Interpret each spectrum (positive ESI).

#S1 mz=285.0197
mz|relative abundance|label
156.0112|100|C6H6NO2S+ (C4H4ClN3 lost)
108.0460|35|
285.0202|12|C10H10ClN4O2S+ (precursor)
157.0140|11|
132.0132|7|
120.0571|6|
109.0497|6|
110.0604|4|
130.0193|4|
158.0061|3|
Result: Composition C10H10ClN4O2S+; not identified further. Likely class: Benzene and substituted derivatives. Estimated probability 1.00. tR 2.9 min.

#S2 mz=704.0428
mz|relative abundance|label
644.0121|100|C18H18ClF3NO19+ (CH4N2O lost)
645.0155|18|
602.0128|12|
622.0422|8|
533.7222|5|
Result: Formula only (level 4): C19H21ClF3N3O20, [M+H]+. tR 4.0 min.

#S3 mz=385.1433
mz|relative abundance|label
198.1023|100|
214.0958|52|C10H10N6+•
200.1179|18|C12H14N3+ (C6H7N3O2S lost)
204.0433|13|
262.0668|11|
186.1057|7|C8H16N3S+ (C10H5N3O2 lost)
199.1004|7|C8H15N4S+ (C10H6N2O2 lost)
129.0555|6|
134.0994|6|
359.2438|6|
Result: Ion C18H21N6O2S+, likely [M+H]+ of C18H20N6O2S; structure open. Likely class: Benzene and substituted derivatives. Estimated probability 0.94. tR 4.2 min.
Candidates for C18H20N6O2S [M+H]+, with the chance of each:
- Cc1cc(C)nc(Nc2ccc(S(=O)(=O)Nc3nc(C)cc(C)n3)cc2)n1 (in silico), p=23%
- something else, p=77%

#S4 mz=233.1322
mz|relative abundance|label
218.1087|100|C17H14+•
233.1318|73|C18H17+ (precursor)
191.0854|72|C15H11+ (C3H6 lost)
203.0850|57|C16H11+ (C2H6 lost)
204.0931|50|C16H12+•
205.1013|48|C16H13+ (C2H4 lost)
217.1013|30|C17H13+ (CH4 lost)
178.0775|23|C14H10+•
192.0902|23|
219.1113|23|
Result: Composition C18H17+; not identified further. Likely class: Dibenzocycloheptenes. Estimated probability 1.00. tR 4.2 min.

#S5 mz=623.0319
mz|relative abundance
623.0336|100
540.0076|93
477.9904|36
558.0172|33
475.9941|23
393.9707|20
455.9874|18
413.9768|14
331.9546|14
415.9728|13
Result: No annotation. tR 4.3 min.

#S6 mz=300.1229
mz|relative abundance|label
268.0969|100|C16H14NO3+ (CH4O lost)
286.1069|37|C16H16NO4+ (CH2 lost)
269.1000|16|
212.1070|10|C14H14NO+ (C3H4O3 lost)
287.1111|5|
184.1122|4|
272.0928|2|
270.1031|1|
240.1025|1|
213.1105|1|
Result: Ion C17H18NO4+, likely [M+H]+ of C17H17NO4; structure open. Likely class: Coumarins and derivatives. Estimated probability 0.99. tR 4.9 min.
Candidates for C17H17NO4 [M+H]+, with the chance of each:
- COC(=O)c1cc2cc3c4c(c2oc1=O)CCCN4CCC3 (in silico), p=20%
- something else, p=80%

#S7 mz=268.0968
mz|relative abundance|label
268.0960|100|C16H14NO3+ (precursor)
184.1115|92|C13H14N+ (C3O3 lost)
212.1075|50|C14H14NO+ (C2O2 lost)
185.1173|15|
213.1150|9|
240.1017|8|C15H14NO2+ (CO lost)
156.0792|5|
186.1351|3|
196.1169|3|
244.8884|3|
Result: Composition C16H14NO3+; not identified further. Likely class: Coumarins and derivatives. Estimated probability 0.99. tR 4.9 min.
Candidates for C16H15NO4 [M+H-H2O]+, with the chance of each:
- Coumarin 343, O=C(O)c1cc2cc3c4c(c2oc1=O)CCCN4CCC3, p=30%
- something else, p=70%

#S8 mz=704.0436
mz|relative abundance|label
184.0736|100|
644.0095|60|C18H18ClF3NO19+ (CH4N2O lost)
185.0759|15|
645.0124|14|
265.9294|7|
602.0096|6|
368.9577|5|
Result: Level 4: C19H21ClF3N3O20 | [M+H]+. tR 5.8 min.

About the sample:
Acquired on: maXis
Run type: pooled QC
Method: positive ESI, C18, maXis qTOF
Data set: BileAcid - AnimalExtracts 88 positive
MassIVE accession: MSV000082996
